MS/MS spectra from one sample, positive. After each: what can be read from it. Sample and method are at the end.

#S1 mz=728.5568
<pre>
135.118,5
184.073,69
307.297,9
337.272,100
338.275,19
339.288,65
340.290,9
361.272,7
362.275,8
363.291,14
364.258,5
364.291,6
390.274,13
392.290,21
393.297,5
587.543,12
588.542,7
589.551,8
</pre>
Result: Ion formula C41H79NO7P+; adduct and structure open. Class: Glycerophospholipids. tR 511 s.
Peak assignments: 337.272 C21H37O3+ | 339.288 C21H39O3+ | 361.272 C23H37O3+ | 363.291 C26H37N+• | 390.274 C24H38O4+• | 392.290 C24H40O4+•

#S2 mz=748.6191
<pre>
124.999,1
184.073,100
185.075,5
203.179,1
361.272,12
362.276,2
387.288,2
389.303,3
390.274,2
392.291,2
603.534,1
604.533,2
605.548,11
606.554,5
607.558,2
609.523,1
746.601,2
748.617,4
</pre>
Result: [M+H]+ of PC O-34:0, C42H86NO7P (rule-based lipid annotation). tR 511 s.
Peak assignments: 361.272 C23H37O3+ | 605.548 C39H73O4+ | 748.617 C42H87NO7P+ precursor

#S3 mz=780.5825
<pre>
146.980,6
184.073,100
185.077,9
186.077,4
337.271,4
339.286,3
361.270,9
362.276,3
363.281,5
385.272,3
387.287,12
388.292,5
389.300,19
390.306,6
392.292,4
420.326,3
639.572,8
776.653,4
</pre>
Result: No annotation. tR 511 s.

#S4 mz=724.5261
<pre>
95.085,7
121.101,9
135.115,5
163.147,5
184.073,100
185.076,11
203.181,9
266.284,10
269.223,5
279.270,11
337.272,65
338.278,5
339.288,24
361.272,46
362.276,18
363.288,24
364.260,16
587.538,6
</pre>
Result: Ion formula C41H75NO7P+; adduct and structure open. Class: Glycerophospholipids. tR 518 s.
Peak assignments: 95.085 C7H11+ | 121.101 C9H13+ | 266.284 C18H36N+ | 337.272 C21H37O3+ | 339.288 C21H39O3+ | 361.272 C23H37O3+ | 363.288 C23H39O3+ | 364.260 C18H39NO4P+ | 587.538 C39H71O3+

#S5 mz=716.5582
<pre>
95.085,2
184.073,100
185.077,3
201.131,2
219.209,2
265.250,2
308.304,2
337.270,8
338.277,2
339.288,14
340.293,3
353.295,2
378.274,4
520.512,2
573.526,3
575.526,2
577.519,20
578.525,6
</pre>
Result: [M+H]+ of PC O-32:2, C40H78NO7P (rule-based lipid annotation). tR 522 s.
Peak assignments: 339.288 C21H39O3+ | 577.519 C37H69O4+

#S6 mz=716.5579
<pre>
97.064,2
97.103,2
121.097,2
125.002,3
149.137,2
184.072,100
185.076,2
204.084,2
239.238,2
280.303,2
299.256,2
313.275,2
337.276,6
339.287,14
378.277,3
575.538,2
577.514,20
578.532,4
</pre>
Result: Level 3: PC O-32:2 | C40H78NO7P | [M+H]+. tR 523 s.

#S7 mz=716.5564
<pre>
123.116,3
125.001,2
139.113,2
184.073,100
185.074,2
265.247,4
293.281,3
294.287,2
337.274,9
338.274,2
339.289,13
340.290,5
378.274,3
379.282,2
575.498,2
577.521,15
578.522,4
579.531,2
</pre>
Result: Level 3: PC O-32:2 | C40H78NO7P | [M+H]+. tR 527 s.
Peak assignments: 337.274 C21H37O3+ | 339.289 C21H39O3+

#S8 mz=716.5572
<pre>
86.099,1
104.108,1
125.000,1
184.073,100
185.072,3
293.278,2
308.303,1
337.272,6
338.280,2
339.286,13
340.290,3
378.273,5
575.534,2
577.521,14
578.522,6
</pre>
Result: ether phosphatidylcholine; PC O-32:2; C40H78NO7P; [M+H]+. tR 528 s.
Peak assignments: 337.272 C21H37O3+

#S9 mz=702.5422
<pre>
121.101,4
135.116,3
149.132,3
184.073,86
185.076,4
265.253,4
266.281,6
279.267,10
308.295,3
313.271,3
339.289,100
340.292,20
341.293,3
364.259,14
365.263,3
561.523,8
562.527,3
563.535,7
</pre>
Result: Ion formula C39H77NO7P+; adduct and structure open. Class: Glycerophospholipids. tR 529 s.
Peak assignments: 121.101 C9H13+ | 265.253 C18H33O+ | 279.267 C19H35O+ | 339.289 C21H39O3+ | 364.259 C18H39NO4P+ | 561.523 C37H69O3+

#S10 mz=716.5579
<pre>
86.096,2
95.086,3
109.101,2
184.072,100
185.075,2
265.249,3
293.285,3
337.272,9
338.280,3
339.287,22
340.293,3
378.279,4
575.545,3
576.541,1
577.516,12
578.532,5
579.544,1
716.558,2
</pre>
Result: Lipid: PC O-32:2 (C40H78NO7P, [M+H]+). tR 530 s.
Peak assignments: 337.272 C21H37O3+ | 339.287 C21H39O3+ | 577.516 C37H69O4+ | 716.558 C40H79NO7P+ precursor

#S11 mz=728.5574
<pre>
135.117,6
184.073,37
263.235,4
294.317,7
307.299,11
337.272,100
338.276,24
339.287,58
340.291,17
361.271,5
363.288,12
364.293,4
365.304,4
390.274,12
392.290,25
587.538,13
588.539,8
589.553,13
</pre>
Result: Ion formula C41H79NO7P+; adduct and structure open. Class: Glycerophospholipids. tR 541 s.
Peak assignments: 135.117 C10H15+ | 307.299 C21H39O+ | 337.272 C21H37O3+ | 339.287 C21H39O3+ | 361.271 C23H37O3+ | 363.288 C23H39O3+ | 365.304 C23H41O3+ | 390.274 C20H41NO4P+ | 392.290 C20H43NO4P+ | 587.538 C39H71O3+ | 589.553 C39H73O3+

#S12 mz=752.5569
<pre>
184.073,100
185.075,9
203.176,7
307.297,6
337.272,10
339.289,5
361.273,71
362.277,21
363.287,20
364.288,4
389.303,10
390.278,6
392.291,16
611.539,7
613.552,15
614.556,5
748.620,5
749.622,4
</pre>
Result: Ion formula C43H79NO7P+; adduct and structure open. Class: Glycerophospholipids. tR 542 s.
Peak assignments: 337.272 C21H37O3+ | 339.289 C21H39O3+ | 361.273 C23H37O3+ | 389.303 C25H41O3+ | 390.278 C27H36NO+ | 392.291 C20H43NO4P+ | 611.539 C41H71O3+ | 613.552 C41H73O3+

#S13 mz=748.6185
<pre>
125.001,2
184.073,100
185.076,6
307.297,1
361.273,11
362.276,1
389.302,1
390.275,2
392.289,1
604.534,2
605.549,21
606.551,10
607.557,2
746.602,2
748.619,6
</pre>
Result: Lipid: PC O-34:0 (C42H86NO7P, [M+H]+). Only the total of carbons and double bonds is known. tR 542 s.
Peak assignments: 361.273 C23H37O3+ | 605.549 C39H73O4+ | 748.619 C42H87NO7P+ precursor

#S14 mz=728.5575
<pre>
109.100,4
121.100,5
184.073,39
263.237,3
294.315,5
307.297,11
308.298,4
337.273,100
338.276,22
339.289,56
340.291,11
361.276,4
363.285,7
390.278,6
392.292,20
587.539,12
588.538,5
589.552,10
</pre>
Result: Ion formula C41H79NO7P+; adduct and structure open. Class: Glycerophospholipids. tR 543 s.
Peak assignments: 109.100 C8H13+ | 294.315 C20H40N+ | 337.273 C21H37O3+ | 339.289 C21H39O3+ | 390.278 C27H36NO+ | 392.292 C20H43NO4P+ | 587.539 C39H71O3+ | 589.552 C39H73O3+

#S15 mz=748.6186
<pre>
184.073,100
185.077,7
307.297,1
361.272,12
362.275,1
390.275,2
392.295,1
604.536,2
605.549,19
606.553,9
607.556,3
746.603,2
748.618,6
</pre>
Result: [M+H]+ of PC O-34:0, C42H86NO7P (rule-based lipid annotation). tR 543 s.
Peak assignments: 361.272 C23H37O3+ | 605.549 C39H73O4+ | 748.618 C42H87NO7P+ precursor

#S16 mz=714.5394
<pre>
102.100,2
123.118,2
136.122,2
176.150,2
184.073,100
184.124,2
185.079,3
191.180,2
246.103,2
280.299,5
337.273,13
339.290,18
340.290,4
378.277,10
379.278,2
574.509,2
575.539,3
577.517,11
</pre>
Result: Level 3: PC O-32:3 | C40H76NO7P | [M+H]+. tR 549 s.
Peak assignments: 280.299 C19H38N+ | 337.273 C21H37O3+ | 339.290 C24H37N+• | 577.517 C37H69O4+

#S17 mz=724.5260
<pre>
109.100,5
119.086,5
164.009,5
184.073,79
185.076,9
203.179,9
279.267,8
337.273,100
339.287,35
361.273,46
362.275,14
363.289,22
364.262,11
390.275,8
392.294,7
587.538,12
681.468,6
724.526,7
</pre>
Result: Ion formula C41H75NO7P+; adduct and structure open. Class: Glycerophospholipids. tR 550 s.
Peak assignments: 119.086 C9H11+ | 203.179 C15H23+ | 279.267 C19H35O+ | 337.273 C21H37O3+ | 361.273 C23H37O3+ | 363.289 C23H39O3+ | 390.275 C20H41NO4P+ | 392.294 C27H38NO+ | 587.538 C39H71O3+ | 724.526 C41H75NO7P+ precursor

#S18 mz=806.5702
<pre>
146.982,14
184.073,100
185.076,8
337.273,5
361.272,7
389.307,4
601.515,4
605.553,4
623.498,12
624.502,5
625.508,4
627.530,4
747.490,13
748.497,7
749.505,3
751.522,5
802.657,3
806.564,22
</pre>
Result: C46H81NO8P+; most likely C46H80NO8P as [M+H]+. No structure assigned. Class: Glycerophospholipids. tR 571 s.
Peak assignments: 337.273 C21H37O3+ | 361.272 C23H37O3+ | 623.498 C34H72O7P+ | 806.564 C46H81NO8P+ precursor

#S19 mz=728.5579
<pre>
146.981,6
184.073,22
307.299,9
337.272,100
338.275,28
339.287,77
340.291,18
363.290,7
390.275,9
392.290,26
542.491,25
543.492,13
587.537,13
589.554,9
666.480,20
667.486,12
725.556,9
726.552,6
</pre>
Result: Ion formula C41H79NO7P+; adduct and structure open. Class: Glycerophospholipids. tR 574 s.
Peak assignments: 307.299 C21H39O+ | 337.272 C21H37O3+ | 339.287 C21H39O3+ | 390.275 C20H41NO4P+ | 392.290 C20H43NO4P+ | 542.491 C36H64NO2+ | 543.492 C40H63+ | 587.537 C39H71O3+ | 589.554 C39H73O3+

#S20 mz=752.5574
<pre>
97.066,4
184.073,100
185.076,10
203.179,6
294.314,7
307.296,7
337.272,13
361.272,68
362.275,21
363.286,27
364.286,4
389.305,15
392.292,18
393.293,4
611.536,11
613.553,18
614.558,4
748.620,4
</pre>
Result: Ion formula C43H79NO7P+; adduct and structure open. Class: Glycerophospholipids. tR 576 s.
Peak assignments: 203.179 C15H23+ | 294.314 C20H40N+ | 337.272 C21H37O3+ | 361.272 C23H37O3+ | 389.305 C25H41O3+ | 392.292 C20H43NO4P+ | 611.536 C41H71O3+ | 613.553 C41H73O3+

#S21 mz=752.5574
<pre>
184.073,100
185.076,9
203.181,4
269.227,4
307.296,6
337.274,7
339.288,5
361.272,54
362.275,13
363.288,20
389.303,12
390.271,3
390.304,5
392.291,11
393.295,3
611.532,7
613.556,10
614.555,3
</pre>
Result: Ion formula C43H79NO7P+; adduct and structure open. Class: Glycerophospholipids. tR 578 s.
Peak assignments: 337.274 C21H37O3+ | 339.288 C21H39O3+ | 361.272 C23H37O3+ | 363.288 C23H39O3+ | 389.303 C25H41O3+ | 392.291 C20H43NO4P+ | 613.556 C41H73O3+

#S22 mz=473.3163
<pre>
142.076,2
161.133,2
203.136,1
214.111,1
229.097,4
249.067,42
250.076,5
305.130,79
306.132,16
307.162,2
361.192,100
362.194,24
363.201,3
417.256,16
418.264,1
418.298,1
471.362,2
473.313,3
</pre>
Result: C29H46O3P+; most likely C29H45O3P as [M+H]+. No structure assigned. Class: Benzene and substituted derivatives. tR 588 s.
Peak assignments: 249.067 C13H14O3P+ | 305.130 C17H22O3P+ | 361.192 C21H30O3P+ | 417.256 C25H38O3P+ (loss of C4H8) | 473.313 C29H46O3P+ precursor
Possible structures for C29H45O3P [M+H]+ (probability): CC(C)(C)c1ccc(OP(C)(=O)Oc2ccc(C(C)(C)C)cc2C(C)(C)C)c(C(C)(C)C)c1 (0.25) | bis(2,4-ditert-butylphenyl) methyl phosphite, COP(Oc1ccc(C(C)(C)C)cc1C(C)(C)C)Oc1ccc(C(C)(C)C)cc1C(C)(C)C (0.14) | Cc1cc(C(C)(C)C)c(OP(O)Oc2ccc(C(C)(C)C)cc2C(C)(C)C)c(C(C)(C)C)c1 (0.11) | something else (0.50)

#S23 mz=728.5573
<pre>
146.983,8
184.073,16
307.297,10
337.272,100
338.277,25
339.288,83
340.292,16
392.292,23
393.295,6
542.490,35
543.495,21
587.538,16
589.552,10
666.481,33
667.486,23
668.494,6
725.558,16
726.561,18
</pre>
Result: Ion formula C41H79NO7P+; adduct and structure open. Class: Glycerophospholipids. tR 607 s.
Peak assignments: 337.272 C21H37O3+ | 339.288 C21H39O3+ | 392.292 C20H43NO4P+ | 587.538 C39H71O3+ | 589.552 C39H73O3+

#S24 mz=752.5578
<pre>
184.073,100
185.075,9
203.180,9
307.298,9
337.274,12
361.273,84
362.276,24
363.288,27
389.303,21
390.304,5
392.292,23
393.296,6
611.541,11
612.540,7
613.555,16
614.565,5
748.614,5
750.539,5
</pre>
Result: Ion formula C43H79NO7P+; adduct and structure open. Class: Glycerophospholipids. tR 608 s.
Peak assignments: 307.298 C21H39O+ | 337.274 C21H37O3+ | 361.273 C23H37O3+ | 363.288 C23H39O3+ | 389.303 C25H41O3+ | 392.292 C20H43NO4P+ | 611.541 C41H71O3+ | 613.555 C41H73O3+

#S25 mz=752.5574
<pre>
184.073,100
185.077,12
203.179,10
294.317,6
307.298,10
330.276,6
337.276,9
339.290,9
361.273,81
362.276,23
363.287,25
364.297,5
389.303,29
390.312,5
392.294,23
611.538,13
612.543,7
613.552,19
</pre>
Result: Ion formula C43H79NO7P+; adduct and structure open. Class: Glycerophospholipids. tR 610 s.
Peak assignments: 203.179 C15H23+ | 307.298 C21H39O+ | 339.290 C21H39O3+ | 361.273 C23H37O3+ | 364.297 C19H43NO3P+ | 389.303 C25H41O3+ | 390.312 C21H45NO3P+ | 392.294 C27H38NO+ | 611.538 C41H71O3+ | 613.552 C41H73O3+

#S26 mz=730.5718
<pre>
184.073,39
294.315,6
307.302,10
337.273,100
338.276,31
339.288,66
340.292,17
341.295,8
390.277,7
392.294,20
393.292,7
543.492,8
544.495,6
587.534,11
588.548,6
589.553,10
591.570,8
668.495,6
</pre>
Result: Ion formula C41H81NO7P+; adduct and structure open. Class: Glycerophospholipids. tR 628 s.
Peak assignments: 294.315 C20H40N+ | 337.273 C21H37O3+ | 339.288 C21H39O3+ | 390.277 C20H41NO4P+ | 392.294 C27H38NO+ | 588.548 C35H75NO3P+ | 589.553 C39H73O3+ | 591.570 C39H75O3+

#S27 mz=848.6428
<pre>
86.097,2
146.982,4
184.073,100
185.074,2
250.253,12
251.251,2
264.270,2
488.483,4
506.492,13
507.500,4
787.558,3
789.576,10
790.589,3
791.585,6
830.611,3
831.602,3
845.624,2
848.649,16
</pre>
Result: Unassigned. tR 641 s.

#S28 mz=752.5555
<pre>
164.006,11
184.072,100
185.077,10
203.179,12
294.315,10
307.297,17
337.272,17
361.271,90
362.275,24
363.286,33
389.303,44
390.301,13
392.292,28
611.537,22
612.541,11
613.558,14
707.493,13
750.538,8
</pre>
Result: Ion formula C43H79NO7P+; adduct and structure open. Class: Glycerophospholipids. tR 642 s.
Peak assignments: 203.179 C15H23+ | 294.315 C20H40N+ | 337.272 C21H37O3+ | 361.271 C23H37O3+ | 389.303 C25H41O3+ | 390.301 C24H40NO3+ | 392.292 C20H43NO4P+ | 611.537 C41H71O3+

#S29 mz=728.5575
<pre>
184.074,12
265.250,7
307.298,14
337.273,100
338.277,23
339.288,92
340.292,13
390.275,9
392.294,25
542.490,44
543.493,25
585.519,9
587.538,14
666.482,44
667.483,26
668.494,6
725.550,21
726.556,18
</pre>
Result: Ion formula C41H79NO7P+; adduct and structure open. Class: Glycerophospholipids. tR 650 s.
Peak assignments: 307.298 C21H39O+ | 337.273 C21H37O3+ | 339.288 C21H39O3+ | 390.275 C20H41NO4P+ | 392.294 C27H38NO+ | 543.493 C40H63+ | 587.538 C39H71O3+ | 666.482 C38H69NO6P+ (loss of C3H10O)

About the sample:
Organism or sample type: Homo sapiens
MS platform: maXis
Clinical group: cystic fibrosis
Extract: ethyl acetate and methanol
Material: sputum
Method: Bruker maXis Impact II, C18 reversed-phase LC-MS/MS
Study: Longitudinal CF Sputum Samples
